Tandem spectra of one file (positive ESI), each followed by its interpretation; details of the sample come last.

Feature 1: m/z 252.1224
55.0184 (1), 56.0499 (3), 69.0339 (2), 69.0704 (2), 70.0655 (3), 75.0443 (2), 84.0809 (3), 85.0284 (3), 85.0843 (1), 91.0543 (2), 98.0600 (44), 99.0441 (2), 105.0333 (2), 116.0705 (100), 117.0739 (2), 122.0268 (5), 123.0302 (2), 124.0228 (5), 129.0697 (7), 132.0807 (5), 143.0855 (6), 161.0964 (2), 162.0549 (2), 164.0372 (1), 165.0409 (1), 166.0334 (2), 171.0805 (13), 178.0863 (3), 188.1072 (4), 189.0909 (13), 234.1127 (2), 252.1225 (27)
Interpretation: C13H18NO4+; most likely C13H17NO4 as [M+H]+. No structure assigned. Elutes at 86 s.

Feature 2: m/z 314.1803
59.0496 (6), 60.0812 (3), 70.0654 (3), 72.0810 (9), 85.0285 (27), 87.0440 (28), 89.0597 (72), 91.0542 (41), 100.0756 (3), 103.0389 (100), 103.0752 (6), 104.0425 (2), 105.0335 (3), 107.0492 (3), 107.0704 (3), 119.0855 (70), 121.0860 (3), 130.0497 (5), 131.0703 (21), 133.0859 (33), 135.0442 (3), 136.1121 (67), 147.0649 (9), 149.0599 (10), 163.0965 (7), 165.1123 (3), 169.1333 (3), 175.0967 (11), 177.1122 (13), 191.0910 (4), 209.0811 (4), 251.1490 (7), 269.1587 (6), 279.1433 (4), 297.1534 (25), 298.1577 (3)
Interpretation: Ion formula probably C12H28NO8+. Elutes at 87 s.

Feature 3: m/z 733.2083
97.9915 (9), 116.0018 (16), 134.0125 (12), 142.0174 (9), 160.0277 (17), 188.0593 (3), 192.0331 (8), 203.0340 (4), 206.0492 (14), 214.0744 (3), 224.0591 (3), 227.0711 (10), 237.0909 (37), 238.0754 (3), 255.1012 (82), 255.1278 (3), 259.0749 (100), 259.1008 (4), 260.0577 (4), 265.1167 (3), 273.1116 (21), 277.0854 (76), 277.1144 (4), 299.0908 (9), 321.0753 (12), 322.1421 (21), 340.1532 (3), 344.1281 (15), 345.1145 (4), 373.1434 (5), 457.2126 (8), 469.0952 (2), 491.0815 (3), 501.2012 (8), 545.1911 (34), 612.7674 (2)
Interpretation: Not annotated. Elutes at 102 s.

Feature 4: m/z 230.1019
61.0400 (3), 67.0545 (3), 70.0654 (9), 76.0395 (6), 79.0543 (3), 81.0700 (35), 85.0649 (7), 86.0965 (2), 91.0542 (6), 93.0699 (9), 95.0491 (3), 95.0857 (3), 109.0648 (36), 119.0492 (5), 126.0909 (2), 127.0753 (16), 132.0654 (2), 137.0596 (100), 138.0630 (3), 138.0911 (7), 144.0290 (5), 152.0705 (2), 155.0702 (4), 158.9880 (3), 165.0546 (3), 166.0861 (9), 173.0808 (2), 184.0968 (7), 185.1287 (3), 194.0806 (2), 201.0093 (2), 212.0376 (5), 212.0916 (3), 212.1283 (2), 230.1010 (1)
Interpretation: Composition C10H16NO5+; not identified further. Elutes at 102 s.

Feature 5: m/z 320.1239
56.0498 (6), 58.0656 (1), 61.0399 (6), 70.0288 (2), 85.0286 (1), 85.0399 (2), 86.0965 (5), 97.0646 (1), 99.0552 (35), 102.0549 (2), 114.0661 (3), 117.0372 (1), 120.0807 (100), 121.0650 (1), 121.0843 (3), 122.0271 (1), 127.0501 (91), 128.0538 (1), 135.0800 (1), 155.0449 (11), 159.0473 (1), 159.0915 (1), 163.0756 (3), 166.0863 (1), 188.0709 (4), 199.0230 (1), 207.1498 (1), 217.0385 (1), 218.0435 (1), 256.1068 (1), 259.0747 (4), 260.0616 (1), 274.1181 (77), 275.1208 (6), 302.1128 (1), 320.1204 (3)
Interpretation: C15H18N3O5+; most likely C15H17N3O5 as [M+H]+. No structure assigned. Elutes at 103 s.
Chance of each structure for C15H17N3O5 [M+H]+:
45% CN1CC(=O)N(CC(=O)NC(Cc2ccccc2)C(=O)O)C1=O
55% none of these

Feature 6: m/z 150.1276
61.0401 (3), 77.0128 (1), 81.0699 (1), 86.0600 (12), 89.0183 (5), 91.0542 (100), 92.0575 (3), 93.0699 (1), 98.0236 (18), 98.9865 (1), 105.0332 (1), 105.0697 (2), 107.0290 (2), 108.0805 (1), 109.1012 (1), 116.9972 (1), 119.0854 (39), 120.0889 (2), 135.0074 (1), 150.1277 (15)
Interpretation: Composition C10H16N+; not identified further. Elutes at 104 s.

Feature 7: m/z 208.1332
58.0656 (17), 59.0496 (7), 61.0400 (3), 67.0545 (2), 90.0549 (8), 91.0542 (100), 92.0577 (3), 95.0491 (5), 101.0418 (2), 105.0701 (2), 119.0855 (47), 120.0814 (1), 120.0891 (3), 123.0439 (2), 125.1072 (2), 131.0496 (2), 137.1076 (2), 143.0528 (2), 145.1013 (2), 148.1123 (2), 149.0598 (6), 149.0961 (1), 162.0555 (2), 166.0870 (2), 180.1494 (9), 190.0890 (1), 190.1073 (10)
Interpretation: Composition C12H18NO2+; not identified further. Elutes at 114 s.

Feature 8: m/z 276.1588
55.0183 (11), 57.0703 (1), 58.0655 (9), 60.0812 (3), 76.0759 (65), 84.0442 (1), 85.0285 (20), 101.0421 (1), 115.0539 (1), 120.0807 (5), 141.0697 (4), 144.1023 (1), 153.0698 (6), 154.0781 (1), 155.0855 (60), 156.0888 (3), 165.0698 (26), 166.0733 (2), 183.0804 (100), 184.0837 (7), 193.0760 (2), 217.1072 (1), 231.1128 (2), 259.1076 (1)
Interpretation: Composition C16H22NO3+; not identified further. Elutes at 120 s.

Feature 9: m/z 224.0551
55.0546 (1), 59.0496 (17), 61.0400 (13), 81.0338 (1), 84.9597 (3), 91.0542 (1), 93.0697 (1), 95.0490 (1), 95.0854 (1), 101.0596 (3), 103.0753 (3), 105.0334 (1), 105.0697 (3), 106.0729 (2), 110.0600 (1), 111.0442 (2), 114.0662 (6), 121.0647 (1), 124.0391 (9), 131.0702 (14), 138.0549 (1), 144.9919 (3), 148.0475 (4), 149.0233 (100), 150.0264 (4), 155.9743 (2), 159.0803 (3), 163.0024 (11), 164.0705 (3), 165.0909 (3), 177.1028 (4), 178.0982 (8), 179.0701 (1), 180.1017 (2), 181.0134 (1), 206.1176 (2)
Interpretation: Composition C10H10NO5+; not identified further. Elutes at 123 s.

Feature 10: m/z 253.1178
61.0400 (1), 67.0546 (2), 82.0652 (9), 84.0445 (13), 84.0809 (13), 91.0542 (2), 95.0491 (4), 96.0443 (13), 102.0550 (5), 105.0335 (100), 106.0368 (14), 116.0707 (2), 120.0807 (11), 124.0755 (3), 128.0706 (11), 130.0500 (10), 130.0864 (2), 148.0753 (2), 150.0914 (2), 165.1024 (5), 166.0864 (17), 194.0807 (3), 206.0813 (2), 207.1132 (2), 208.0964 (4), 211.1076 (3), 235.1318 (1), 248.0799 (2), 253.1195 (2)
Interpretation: C12H17N2O4+; most likely C12H16N2O4 as [M+H]+. No structure assigned. Class: Carboxylic acids and derivatives. Elutes at 124 s.

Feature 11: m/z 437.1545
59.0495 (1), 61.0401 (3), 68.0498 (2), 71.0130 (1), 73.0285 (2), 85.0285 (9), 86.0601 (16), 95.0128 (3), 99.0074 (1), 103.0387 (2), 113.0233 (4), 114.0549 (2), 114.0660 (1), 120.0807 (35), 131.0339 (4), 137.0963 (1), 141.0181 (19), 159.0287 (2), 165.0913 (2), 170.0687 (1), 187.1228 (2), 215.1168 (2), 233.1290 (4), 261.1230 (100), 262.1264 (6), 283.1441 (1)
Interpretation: C20H25N2O9+; most likely C20H24N2O9 as [M+H]+. No structure assigned. Class: Organooxygen compounds. Elutes at 124 s.
Chance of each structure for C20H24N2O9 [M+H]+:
19% O=C(O)C1OC(OC2CC3C(=O)NC(Cc4ccccc4)C(=O)N3C2)C(O)C(O)C1O (in silico)
81% none of these

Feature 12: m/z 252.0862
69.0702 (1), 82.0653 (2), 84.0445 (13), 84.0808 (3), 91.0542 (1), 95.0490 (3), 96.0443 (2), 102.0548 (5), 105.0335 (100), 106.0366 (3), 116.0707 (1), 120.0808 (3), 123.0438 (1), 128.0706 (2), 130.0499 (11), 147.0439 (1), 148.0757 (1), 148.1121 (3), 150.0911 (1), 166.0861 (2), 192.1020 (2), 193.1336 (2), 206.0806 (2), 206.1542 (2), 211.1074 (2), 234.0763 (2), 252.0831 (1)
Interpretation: [M+H]+ of 2-(phenylcarbonylamino)pentanedioic acid (C12H13NO5); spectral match. O=C(O)CCC(NC(=O)c1ccccc1)C(=O)O. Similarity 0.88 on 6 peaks. Elutes at 124 s.

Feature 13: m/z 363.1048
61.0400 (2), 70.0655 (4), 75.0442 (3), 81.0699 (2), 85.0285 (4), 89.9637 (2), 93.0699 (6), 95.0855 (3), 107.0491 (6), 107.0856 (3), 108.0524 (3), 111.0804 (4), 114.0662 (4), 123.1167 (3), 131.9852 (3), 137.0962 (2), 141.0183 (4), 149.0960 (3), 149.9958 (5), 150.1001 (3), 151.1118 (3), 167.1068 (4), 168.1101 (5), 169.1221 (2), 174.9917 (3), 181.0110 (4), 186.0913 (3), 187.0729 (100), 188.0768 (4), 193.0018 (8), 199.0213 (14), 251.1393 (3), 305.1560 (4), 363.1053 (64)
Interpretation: C16H20NaO8+; most likely C16H20O8 as [M+Na]+. No structure assigned. Elutes at 127 s.
Chance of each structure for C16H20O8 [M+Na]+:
6% O=CC(COC1OC(C(=O)O)C(O)C(O)C1O)Cc1ccccc1
4% CC(=O)CCc1ccc(OC2OC(C(=O)O)C(O)C(O)C2O)cc1 (in silico)
3% CC1(COC2OC(C(=O)O)C(O)C(O)C2O)OC1c1ccccc1
87% none of these

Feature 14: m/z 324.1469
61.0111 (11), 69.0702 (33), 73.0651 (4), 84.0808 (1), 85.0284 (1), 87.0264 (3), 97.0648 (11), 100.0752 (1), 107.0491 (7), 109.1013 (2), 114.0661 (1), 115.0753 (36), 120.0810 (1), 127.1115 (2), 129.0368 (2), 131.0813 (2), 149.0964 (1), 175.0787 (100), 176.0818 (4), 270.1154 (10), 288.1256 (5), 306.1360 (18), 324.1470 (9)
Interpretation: Ion C13H26NO6S+; neutral C13H25NO6S, RDBE 2; structure open. Elutes at 127 s.

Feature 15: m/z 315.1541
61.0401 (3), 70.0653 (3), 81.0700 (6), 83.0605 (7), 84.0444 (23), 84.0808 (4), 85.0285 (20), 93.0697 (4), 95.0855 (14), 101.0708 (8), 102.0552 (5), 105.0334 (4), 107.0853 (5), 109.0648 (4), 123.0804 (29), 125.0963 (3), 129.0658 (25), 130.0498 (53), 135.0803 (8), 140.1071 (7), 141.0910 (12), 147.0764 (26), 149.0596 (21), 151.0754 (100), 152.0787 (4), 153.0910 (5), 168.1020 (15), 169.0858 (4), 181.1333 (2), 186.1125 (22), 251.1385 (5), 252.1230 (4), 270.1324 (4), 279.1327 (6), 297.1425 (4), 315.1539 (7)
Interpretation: C14H23N2O6+; most likely C14H22N2O6 as [M+H]+. No structure assigned. Elutes at 130 s.

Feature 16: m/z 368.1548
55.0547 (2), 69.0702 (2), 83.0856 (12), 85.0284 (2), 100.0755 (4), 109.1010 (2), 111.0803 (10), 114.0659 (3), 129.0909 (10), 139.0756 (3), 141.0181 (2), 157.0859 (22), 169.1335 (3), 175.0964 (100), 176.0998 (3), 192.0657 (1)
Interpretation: Composition C14H26NO10+; not identified further. Elutes at 132 s.

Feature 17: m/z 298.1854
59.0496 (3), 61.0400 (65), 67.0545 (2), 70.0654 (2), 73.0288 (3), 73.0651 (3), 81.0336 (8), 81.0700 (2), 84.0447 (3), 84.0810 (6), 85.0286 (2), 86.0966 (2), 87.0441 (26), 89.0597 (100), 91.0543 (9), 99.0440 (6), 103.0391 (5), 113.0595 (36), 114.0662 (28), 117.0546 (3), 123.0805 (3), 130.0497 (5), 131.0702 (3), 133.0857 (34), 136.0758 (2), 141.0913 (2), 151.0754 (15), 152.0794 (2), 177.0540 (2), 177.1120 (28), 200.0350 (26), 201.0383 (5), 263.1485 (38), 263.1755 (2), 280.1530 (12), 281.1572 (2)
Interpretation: C12H28NO7+; most likely C12H24O7 as [M+NH4]+. No structure assigned. Class: Organooxygen compounds. Elutes at 133 s.
Chance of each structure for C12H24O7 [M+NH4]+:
15% O=CCOCCOCCOCCOCCOCCO
8% 1,4,7,10,13,16-hexaoxacyclooctadecan-2-ol, OC1COCCOCCOCCOCCOCCO1
7% 1,4,7,10,13-pentaoxacycloheptadecane-15,16-diol, OC1COCCOCCOCCOCCOCC1O
6% O=C(CCCO)OCCOCCOCCOCCO (in silico)
64% none of these

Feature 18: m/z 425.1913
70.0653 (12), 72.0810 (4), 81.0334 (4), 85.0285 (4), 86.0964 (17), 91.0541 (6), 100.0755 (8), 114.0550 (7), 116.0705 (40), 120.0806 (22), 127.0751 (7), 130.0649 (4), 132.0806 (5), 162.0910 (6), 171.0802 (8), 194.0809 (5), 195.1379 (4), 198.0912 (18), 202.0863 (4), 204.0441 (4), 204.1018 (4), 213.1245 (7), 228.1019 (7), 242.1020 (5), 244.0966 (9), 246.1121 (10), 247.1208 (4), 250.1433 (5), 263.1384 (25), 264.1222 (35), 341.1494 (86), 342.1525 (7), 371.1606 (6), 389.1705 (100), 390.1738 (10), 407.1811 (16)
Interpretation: C20H29N2O8+; most likely C20H28N2O8 as [M+H]+. No structure assigned. Elutes at 135 s.
Chance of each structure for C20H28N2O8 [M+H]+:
13% O=C(CNC(Cc1ccccc1)C(=O)N1CCCC1C(=O)O)C(O)C(O)C(O)CO (in silico)
4% O=C(O)C1CCCN1C(=O)C(Cc1ccccc1)NCC1(O)OC(CO)C(O)C1O (in silico)
83% none of these

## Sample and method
Species: Homo sapiens
MS platform: Q Exactive
Preparation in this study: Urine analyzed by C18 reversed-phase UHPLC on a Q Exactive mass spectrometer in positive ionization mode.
Material: urine
Clinical group: type 1 diabetes
Method: C18 RP-UHPLC positive mode, Q Exactive
Title: SEED Grants - - Urine
Keywords: GNPS, Urine, SEED Grants, Metabolomics
MassIVE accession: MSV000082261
